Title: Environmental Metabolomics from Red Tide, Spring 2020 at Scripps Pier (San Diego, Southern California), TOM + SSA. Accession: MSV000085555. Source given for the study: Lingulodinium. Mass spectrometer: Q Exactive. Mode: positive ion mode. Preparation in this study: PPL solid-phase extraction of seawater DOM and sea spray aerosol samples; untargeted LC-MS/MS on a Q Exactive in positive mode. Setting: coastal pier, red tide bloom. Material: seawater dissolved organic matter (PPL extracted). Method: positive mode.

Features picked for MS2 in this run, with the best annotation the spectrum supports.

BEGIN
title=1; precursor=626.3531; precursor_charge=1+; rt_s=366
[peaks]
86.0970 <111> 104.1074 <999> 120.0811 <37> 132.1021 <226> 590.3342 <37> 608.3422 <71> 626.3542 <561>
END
Level 4: C32H52NO11+.

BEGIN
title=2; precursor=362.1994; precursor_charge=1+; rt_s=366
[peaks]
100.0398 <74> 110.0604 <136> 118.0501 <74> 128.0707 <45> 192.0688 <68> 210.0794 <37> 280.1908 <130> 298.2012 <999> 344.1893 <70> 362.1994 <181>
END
Fragment formulas: 298.2012 C16H28NO4+, 110.0604 C6H8NO+. Formula C17H31NO5S ([M+H]+), rings plus double bonds: 3. No structure assigned.

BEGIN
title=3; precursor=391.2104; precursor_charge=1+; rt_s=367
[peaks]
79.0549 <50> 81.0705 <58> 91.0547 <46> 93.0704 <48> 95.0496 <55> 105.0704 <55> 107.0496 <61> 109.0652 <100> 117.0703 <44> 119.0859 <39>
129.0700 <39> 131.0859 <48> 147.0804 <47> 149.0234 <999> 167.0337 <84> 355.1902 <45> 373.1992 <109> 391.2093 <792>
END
Not annotated.

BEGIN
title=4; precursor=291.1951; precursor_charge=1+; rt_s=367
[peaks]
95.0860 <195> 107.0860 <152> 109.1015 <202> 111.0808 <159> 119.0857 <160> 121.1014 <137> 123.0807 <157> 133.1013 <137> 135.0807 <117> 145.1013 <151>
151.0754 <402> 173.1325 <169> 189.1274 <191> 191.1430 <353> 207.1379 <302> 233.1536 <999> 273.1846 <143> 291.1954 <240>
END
Composition C18H27O3+; not identified further. Confidence 0.99.

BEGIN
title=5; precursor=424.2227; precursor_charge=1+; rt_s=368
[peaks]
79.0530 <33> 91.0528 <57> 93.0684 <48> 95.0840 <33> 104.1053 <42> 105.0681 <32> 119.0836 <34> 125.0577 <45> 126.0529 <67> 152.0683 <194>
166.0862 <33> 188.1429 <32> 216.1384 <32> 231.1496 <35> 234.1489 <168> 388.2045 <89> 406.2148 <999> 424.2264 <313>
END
Not annotated.
